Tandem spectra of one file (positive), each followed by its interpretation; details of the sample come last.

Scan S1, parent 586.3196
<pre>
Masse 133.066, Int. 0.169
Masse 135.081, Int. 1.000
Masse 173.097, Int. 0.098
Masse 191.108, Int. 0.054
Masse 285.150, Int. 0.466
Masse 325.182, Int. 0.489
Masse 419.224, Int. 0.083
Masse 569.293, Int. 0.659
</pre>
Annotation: Composition C36H44NO6+; not identified further. Likely class: Benzene and substituted derivatives. (p = 0.98). Elutes at 5.4 min.
Assigned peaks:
133.066 C9H9O+
135.081 C9H11O+
173.097 C12H13O+
191.108 C12H15O2+
285.150 C18H21O3+
325.182 C21H25O3+
419.224 C27H31O4+
569.293 C36H41O6+ loss of NH3

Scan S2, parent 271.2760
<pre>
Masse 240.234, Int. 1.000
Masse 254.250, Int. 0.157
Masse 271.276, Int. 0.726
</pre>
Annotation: Likely formula C16H34N2O ([M+H]+, ion C16H35N2O+). (p = 0.99). Elutes at 5.9 min.
Assigned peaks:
240.234 C15H30NO+ loss of CH5N
254.250 C16H32NO+ loss of NH3
271.276 C16H35N2O+ (precursor)
Possible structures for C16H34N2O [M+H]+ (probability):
N-(3-aminopropyl)-N-methyldodecanamide, CCCCCCCCCCCC(=O)N(C)CCCN, p=0.15
N-[3-(methylamino)propyl]dodecanamide, CCCCCCCCCCCC(=O)NCCCNC, p=0.10
something else, p=0.75

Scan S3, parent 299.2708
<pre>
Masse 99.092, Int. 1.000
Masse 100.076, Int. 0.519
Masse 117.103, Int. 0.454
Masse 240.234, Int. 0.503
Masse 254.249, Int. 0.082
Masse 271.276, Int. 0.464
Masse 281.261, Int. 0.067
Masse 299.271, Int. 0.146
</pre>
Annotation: Likely formula C17H34N2O2 ([M+H]+, ion C17H35N2O2+). (p = 0.94). Elutes at 5.9 min.
Assigned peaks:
99.092 C5H11N2+
100.076 C5H10NO+
117.103 C5H13N2O+
240.234 C15H30NO+ loss of C2H5NO
254.249 C16H32NO+ loss of CH3NO
271.276 C16H35N2O+ loss of CO
281.261 C17H33N2O+ loss of H2O
299.271 C17H35N2O2+ (precursor)
Possible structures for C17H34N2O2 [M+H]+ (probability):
CCCCCCCCCCCC(=O)NCCCN(C)C=O (in silico), p=0.08
CCCCCCCCCCCC(=O)NCCCCNC=O (in silico), p=0.03
something else, p=0.89

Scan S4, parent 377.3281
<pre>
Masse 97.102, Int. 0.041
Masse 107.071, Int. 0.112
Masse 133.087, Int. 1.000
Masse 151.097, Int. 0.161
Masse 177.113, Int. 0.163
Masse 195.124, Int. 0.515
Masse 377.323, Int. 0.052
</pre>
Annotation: Likely formula C21H44O5 ([M+H]+, ion C21H45O5+). Likely class: Organooxygen compounds. (p = 0.99). Elutes at 6.1 min.
Assigned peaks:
97.102 C7H13+
107.071 C4H11O3+
151.097 C6H15O4+
195.124 C8H19O5+
Possible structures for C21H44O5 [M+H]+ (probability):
2-[2-[2-(2-tridecoxyethoxy)ethoxy]ethoxy]ethanol, CCCCCCCCCCCCCOCCOCCOCCOCCO, p=0.30
2-[2-[2-[2-(11-methyldodecoxy)ethoxy]ethoxy]ethoxy]ethanol, CC(C)CCCCCCCCCCOCCOCCOCCOCCO, p=0.06
something else, p=0.64

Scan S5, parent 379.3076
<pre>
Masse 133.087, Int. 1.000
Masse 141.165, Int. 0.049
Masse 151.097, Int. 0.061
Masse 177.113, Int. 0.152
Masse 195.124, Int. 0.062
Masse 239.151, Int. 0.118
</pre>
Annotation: Composition C20H43O6+; not identified further. Likely class: Organooxygen compounds. (p = 1.00). Elutes at 6.4 min.
Assigned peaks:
133.087 C6H13O3+
141.165 C10H21+
151.097 C6H15O4+
177.113 C8H17O4+
195.124 C8H19O5+
239.151 C10H23O6+

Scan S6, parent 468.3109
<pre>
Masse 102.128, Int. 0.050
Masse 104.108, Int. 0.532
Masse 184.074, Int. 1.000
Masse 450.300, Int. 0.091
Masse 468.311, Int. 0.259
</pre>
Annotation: Fragments are those of a lysophosphatidylcholine. Mass fits LPC 14:0, C22H46NO7P, as [M+H]+. Elutes at 6.4 min.
Assigned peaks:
102.128 C6H16N+
104.108 C5H14NO+
184.074 C5H15NO4P+
450.300 C22H45NO6P+ loss of H2O
468.311 C22H47NO7P+ (precursor)

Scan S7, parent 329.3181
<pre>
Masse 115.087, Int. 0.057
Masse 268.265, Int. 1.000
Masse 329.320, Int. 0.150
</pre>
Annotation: Composition C19H41N2O2+; not identified further. (p = 0.96). Elutes at 7.4 min.
Assigned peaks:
115.087 C5H11N2O+
268.265 C17H34NO+ loss of C2H7NO
329.320 C19H41N2O2+ (precursor)
Possible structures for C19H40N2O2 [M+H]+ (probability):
N,N-dimethyl-3-(tetradecanoylamino)propan-1-amine oxide, CCCCCCCCCCCCCC(=O)NCCC[N+](C)(C)[O-], p=0.22
something else, p=0.78

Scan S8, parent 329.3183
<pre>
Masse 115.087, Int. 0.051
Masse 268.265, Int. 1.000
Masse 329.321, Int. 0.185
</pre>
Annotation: Composition C19H41N2O2+; not identified further. (p = 0.95). Elutes at 7.7 min.
Assigned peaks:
115.087 C5H11N2O+
268.265 C17H34NO+ loss of C2H7NO
329.321 C19H41N2O2+ (precursor)
Possible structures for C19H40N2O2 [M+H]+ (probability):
N,N-dimethyl-3-(tetradecanoylamino)propan-1-amine oxide, CCCCCCCCCCCCCC(=O)NCCC[N+](C)(C)[O-], p=0.37
something else, p=0.63

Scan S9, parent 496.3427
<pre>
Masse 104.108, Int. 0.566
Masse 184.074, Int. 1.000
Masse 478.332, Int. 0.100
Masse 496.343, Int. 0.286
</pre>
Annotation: Fragments are those of a lysophosphatidylcholine. Mass fits LPC 16:0, C24H50NO7P, as [M+H]+. Elutes at 7.8 min.
Assigned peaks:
104.108 C5H14NO+
184.074 C5H15NO4P+
478.332 C24H49NO6P+ loss of H2O
496.343 C24H51NO7P+ (precursor)

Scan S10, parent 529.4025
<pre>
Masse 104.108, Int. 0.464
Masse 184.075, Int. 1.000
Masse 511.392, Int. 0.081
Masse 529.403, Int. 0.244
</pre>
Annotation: The ion is best explained as C32H53N2O4+. Elutes at 7.8 min.
Assigned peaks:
104.108 C5H14NO+
184.075 C9H12O4+•
511.392 C32H51N2O3+ loss of H2O
529.403 C32H53N2O4+ (precursor)

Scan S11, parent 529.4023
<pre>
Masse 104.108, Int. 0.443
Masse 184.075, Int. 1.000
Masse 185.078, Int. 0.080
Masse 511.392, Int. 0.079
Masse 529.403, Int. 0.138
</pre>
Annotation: Precursor ion composition C32H53N2O4+; no structure assigned. Elutes at 8.0 min.
Assigned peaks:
104.108 C5H14NO+
184.075 C9H12O4+•
511.392 C32H51N2O3+ loss of H2O
529.403 C32H53N2O4+ (precursor)

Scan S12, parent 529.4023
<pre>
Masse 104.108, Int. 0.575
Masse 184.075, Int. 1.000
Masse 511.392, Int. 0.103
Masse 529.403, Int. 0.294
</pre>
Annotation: The ion is best explained as C32H53N2O4+. Elutes at 8.0 min.
Assigned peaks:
104.108 C5H14NO+
184.075 C9H12O4+•
511.392 C32H51N2O3+ loss of H2O
529.403 C32H53N2O4+ (precursor)

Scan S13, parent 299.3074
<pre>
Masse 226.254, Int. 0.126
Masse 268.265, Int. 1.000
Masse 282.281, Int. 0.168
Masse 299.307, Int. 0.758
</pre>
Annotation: Likely formula C18H38N2O ([M+H]+, ion C18H39N2O+). (p = 0.89). Elutes at 8.4 min.
Assigned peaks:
226.254 C15H32N+ loss of C3H7NO
268.265 C17H34NO+ loss of CH5N
282.281 C18H36NO+ loss of NH3
299.307 C18H39N2O+ (precursor)

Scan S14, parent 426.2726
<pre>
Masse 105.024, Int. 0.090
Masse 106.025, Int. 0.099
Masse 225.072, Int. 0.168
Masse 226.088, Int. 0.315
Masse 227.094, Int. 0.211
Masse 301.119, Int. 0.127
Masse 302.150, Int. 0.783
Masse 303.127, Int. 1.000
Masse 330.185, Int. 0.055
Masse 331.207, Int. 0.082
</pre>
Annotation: Unassigned. Elutes at 8.6 min.

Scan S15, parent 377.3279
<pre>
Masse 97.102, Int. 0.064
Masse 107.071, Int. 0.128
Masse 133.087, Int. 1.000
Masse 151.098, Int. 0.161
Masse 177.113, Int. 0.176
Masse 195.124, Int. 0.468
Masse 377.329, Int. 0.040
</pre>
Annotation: Likely formula C21H44O5 ([M+H]+, ion C21H45O5+). Likely class: Organooxygen compounds. (p = 0.99). Elutes at 8.7 min.
Assigned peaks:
97.102 C7H13+
107.071 C4H11O3+
151.098 C6H15O4+
195.124 C8H19O5+
377.329 C21H45O5+ (precursor)
Possible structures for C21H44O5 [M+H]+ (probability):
2-[2-[2-(2-tridecoxyethoxy)ethoxy]ethoxy]ethanol, CCCCCCCCCCCCCOCCOCCOCCOCCO, p=0.30
2-[2-[2-[2-(11-methyldodecoxy)ethoxy]ethoxy]ethoxy]ethanol, CC(C)CCCCCCCCCCOCCOCCOCCOCCO, p=0.06
something else, p=0.64

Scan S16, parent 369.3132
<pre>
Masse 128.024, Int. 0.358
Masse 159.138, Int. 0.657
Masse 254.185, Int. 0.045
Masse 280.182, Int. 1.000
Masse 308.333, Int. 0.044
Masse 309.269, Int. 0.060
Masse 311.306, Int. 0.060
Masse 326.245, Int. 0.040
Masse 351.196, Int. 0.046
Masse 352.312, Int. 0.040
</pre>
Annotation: Not annotated. Elutes at 8.7 min.

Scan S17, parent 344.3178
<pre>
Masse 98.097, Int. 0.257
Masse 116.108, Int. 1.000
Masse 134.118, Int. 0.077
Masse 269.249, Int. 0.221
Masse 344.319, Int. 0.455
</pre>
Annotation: Likely formula C20H41NO3 ([M+H]+, ion C20H42NO3+). Likely class: Fatty Acyls. (p = 1.00). Elutes at 9.1 min.
Assigned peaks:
98.097 C6H12N+
116.108 C6H14NO+
134.118 C6H16NO2+
269.249 C17H33O2+ loss of C3H9NO
344.319 C20H42NO3+ (precursor)
Possible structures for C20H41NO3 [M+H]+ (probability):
N,N-bis(2-hydroxypropyl)tetradecanamide, CCCCCCCCCCCCCC(=O)N(CC(C)O)CC(C)O, p=0.26
something else, p=0.74

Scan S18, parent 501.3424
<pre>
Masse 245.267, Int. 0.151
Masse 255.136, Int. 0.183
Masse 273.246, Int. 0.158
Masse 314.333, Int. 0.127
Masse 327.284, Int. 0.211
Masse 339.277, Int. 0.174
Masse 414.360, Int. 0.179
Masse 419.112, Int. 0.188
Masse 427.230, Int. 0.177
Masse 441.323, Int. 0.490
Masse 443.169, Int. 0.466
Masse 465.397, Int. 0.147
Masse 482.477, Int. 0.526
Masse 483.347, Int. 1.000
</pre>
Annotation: No annotation. Elutes at 9.4 min.

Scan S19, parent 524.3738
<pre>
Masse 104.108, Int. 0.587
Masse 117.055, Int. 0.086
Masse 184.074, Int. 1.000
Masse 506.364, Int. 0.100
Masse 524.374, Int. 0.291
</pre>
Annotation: Level 3: LPC 18:0 | C26H54NO7P | [M+H]+. Elutes at 9.4 min.
Assigned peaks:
104.108 C5H14NO+
117.055 C5H9O3+
184.074 C5H15NO4P+
506.364 C26H53NO6P+ loss of H2O
524.374 C26H55NO7P+ (precursor)

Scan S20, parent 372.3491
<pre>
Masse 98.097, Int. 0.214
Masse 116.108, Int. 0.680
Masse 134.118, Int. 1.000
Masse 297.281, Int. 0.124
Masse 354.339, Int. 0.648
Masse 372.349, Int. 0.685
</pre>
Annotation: Likely formula C22H45NO3 ([M+H]+, ion C22H46NO3+). Likely class: Fatty Acyls. (p = 0.99). Elutes at 9.5 min.
Assigned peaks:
98.097 C6H12N+
116.108 C6H14NO+
134.118 C6H16NO2+
297.281 C19H37O2+ loss of C3H9NO
354.339 C22H44NO2+ loss of H2O
372.349 C22H46NO3+ (precursor)
Possible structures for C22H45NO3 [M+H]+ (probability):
N,N-bis(2-hydroxypropyl)hexadecanamide, CCCCCCCCCCCCCCCC(=O)N(CC(C)O)CC(C)O, p=0.47
something else, p=0.53

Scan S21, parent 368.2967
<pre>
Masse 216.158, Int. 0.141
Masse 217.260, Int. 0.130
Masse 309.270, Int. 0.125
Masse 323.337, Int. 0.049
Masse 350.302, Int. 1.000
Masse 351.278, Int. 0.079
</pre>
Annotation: No annotation. Elutes at 9.8 min.

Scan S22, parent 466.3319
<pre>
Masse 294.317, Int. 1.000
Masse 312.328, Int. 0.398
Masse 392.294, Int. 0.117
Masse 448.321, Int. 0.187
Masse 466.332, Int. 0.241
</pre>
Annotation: Likely formula C23H48NO6P ([M+H]+, ion C23H49NO6P+). Likely class: Glycerophospholipids. (p = 0.98). Elutes at 10.5 min.
Assigned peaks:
294.317 C20H40N+
312.328 C20H42NO+
392.294 C20H43NO4P+ loss of C3H6O2
448.321 C23H47NO5P+ loss of H2O
466.332 C23H49NO6P+ (precursor)

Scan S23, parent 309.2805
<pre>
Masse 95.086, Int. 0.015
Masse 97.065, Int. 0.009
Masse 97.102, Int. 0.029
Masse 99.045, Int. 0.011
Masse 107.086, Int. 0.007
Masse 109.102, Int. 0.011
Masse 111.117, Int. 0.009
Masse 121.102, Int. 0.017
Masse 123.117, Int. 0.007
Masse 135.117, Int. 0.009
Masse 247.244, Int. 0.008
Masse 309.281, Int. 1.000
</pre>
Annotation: Composition C20H37O2+; not identified further. (p = 1.00). Elutes at 10.8 min.
Assigned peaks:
95.086 C7H11+
97.065 C6H9O+
97.102 C7H13+
99.045 C5H7O2+
107.086 C8H11+
109.102 C8H13+
111.117 C8H15+
121.102 C9H13+
123.117 C9H15+
135.117 C10H15+
247.244 C18H31+ loss of C2H6O2
309.281 C20H37O2+ (precursor)

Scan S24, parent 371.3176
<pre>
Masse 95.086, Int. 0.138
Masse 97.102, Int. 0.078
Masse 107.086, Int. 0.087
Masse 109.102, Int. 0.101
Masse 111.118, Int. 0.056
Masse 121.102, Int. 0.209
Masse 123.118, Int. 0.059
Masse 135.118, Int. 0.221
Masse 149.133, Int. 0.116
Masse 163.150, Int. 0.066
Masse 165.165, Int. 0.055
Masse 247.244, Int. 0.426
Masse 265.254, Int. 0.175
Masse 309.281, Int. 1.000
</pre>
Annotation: Likely formula C22H42O4 ([M+H]+, ion C22H43O4+). Likely class: Fatty Acyls. (p = 0.99). Elutes at 10.8 min.
Assigned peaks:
95.086 C7H11+
97.102 C7H13+
107.086 C8H11+
109.102 C8H13+
111.118 C8H15+
121.102 C9H13+
123.118 C9H15+
135.118 C10H15+
149.133 C11H17+
163.150 C12H19+
165.165 C12H21+
265.254 C18H33O+
309.281 C20H37O2+ loss of C2H6O2
Possible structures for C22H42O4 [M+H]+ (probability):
2-(2-hydroxyethoxy)ethyl (Z)-octadec-9-enoate, CCCCCCCCC=CCCCCCCCC(=O)OCCOCCO, p=0.48
something else, p=0.52

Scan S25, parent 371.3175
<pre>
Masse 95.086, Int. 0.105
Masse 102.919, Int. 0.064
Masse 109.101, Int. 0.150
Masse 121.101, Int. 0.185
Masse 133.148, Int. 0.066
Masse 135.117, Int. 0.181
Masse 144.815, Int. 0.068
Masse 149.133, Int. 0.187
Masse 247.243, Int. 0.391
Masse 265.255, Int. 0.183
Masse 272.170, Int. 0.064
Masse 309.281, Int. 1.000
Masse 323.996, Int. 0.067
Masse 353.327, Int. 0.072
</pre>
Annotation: Likely formula C22H42O4 ([M+H]+, ion C22H43O4+). Likely class: Fatty Acyls. (p = 0.96). Elutes at 11.2 min.
Assigned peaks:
95.086 C7H11+
109.101 C8H13+
121.101 C9H13+
135.117 C10H15+
149.133 C11H17+
265.255 C18H33O+
309.281 C20H37O2+ loss of C2H6O2
Possible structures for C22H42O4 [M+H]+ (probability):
2-(2-hydroxyethoxy)ethyl (Z)-octadec-9-enoate, CCCCCCCCC=CCCCCCCCC(=O)OCCOCCO, p=0.48
something else, p=0.52

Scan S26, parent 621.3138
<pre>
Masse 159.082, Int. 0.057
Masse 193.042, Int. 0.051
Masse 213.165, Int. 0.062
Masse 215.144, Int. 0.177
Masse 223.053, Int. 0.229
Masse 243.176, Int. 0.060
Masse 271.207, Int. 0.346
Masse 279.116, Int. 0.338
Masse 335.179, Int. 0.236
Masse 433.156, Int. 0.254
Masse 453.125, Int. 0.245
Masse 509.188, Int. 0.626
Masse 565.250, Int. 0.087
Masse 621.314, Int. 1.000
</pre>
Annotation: Likely formula C33H50O7P2 ([M+H]+, ion C33H51O7P2+). Likely class: Benzene and substituted derivatives. (p = 0.96). Elutes at 12.3 min.
Assigned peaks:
159.082 C11H11O+
213.165 C16H21+
215.144 C15H19O+
223.053 C11H12O3P+
243.176 C17H23O+
271.207 C19H27O+
279.116 C15H20O3P+
335.179 C19H28O3P+
433.156 C19H31O7P2+
453.125 C21H27O7P2+
509.188 C25H35O7P2+
565.250 C29H43O7P2+ loss of C4H8
621.314 C33H51O7P2+ (precursor)
Possible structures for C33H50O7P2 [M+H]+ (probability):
CC(C)(C)c1ccc(OP2OCC3(CO2)COP(=O)(Oc2ccc(C(C)(C)C)cc2C(C)(C)C)OC3)c(C(C)(C)C)c1, p=0.30
CC(C)(C)c1ccc(OP2(=O)OCC3(CO2)COP(=O)(c2ccc(C(C)(C)C)cc2C(C)(C)C)OC3)c(C(C)(C)C)c1 (in silico), p=0.04
something else, p=0.66

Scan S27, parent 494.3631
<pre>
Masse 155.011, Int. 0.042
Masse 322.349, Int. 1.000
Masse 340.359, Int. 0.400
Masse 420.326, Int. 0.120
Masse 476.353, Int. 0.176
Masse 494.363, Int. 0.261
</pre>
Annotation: Lipid LPE O-20:1 (C25H52NO6P, [M+H]+); chains and positions are not fixed. (p = 0.91). Elutes at 12.5 min.
Assigned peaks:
155.011 C3H8O5P+
322.349 C22H44N+
340.359 C22H46NO+
420.326 C22H47NO4P+ loss of C3H6O2
476.353 C25H51NO5P+ loss of H2O
494.363 C25H53NO6P+ (precursor)

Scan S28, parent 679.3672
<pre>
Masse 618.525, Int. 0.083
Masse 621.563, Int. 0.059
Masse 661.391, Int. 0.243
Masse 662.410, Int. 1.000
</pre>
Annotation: Unknown. Elutes at 12.5 min.

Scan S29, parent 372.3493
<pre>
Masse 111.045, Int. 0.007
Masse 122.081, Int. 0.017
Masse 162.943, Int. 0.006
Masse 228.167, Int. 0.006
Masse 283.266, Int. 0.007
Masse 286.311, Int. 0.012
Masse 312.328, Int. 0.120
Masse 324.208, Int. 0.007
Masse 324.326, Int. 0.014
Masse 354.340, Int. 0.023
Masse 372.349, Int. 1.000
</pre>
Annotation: Composition C22H46NO3+; not identified further. (p = 1.00). Elutes at 12.7 min.
Assigned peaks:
111.045 C6H7O2+
122.081 C4H12NO3+
283.266 C18H35O2+ loss of C4H11NO
286.311 C18H40NO+ loss of C4H6O2
312.328 C20H42NO+ loss of C2H4O2
372.349 C22H46NO3+ (precursor)
Possible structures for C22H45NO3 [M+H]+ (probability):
N,N-bis(2-hydroxyethyl)octadec-9-en-1-amine oxide, CCCCCCCCC=CCCCCCCCC[N+]([O-])(CCO)CCO, p=0.24
something else, p=0.76

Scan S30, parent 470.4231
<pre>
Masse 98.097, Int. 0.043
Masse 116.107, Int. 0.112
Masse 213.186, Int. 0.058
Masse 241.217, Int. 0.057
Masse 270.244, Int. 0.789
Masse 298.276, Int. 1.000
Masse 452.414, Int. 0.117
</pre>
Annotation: Likely formula C28H55NO4 ([M+H]+, ion C28H56NO4+). Likely class: Fatty Acyls. (p = 0.99). Elutes at 12.9 min.
Assigned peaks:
98.097 C6H12N+
116.107 C6H14NO+
213.186 C13H25O2+
241.217 C15H29O2+
270.244 C16H32NO2+
298.276 C18H36NO2+
452.414 C28H54NO3+ loss of H2O

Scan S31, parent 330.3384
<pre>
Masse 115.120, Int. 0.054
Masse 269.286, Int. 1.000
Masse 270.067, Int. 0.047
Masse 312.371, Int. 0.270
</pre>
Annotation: Composition C20H44NO2+; not identified further. (p = 0.98). Elutes at 13.3 min.
Assigned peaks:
269.286 C18H37O+ loss of C2H7NO

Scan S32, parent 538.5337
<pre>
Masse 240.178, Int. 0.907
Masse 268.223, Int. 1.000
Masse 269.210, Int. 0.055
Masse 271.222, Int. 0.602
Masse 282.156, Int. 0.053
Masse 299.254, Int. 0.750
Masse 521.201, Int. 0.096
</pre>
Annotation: Unknown. Elutes at 13.7 min.

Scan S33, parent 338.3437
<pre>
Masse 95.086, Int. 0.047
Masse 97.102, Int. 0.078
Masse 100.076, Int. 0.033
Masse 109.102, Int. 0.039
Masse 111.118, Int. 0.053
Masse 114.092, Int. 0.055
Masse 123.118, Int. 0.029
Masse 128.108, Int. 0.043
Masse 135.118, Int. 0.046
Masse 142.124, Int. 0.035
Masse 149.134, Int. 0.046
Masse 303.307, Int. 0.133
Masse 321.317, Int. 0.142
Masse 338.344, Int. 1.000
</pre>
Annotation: FA 22:1 amide, C22H43NO, [M+H]+ (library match). (fatty acid amide). Elutes at 13.8 min.
Assigned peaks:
97.102 C7H13+
109.102 C8H13+
111.118 C8H15+
114.092 C6H12NO+
123.118 C9H15+
128.108 C7H14NO+
135.118 C10H15+
142.124 C8H16NO+
149.134 C11H17+
303.307 C22H39+ loss of H2O + NH3
321.317 C22H41O+ loss of NH3
338.344 C22H44NO+ (precursor)

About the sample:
Organism or sample type: Homo sapiens
Mass spectrometer: LTQ Orbitrap Velos
This injection: strain: HEK293T; material: cells; treatment: viral protein NSP4 plasmid; time: 48 h
Study: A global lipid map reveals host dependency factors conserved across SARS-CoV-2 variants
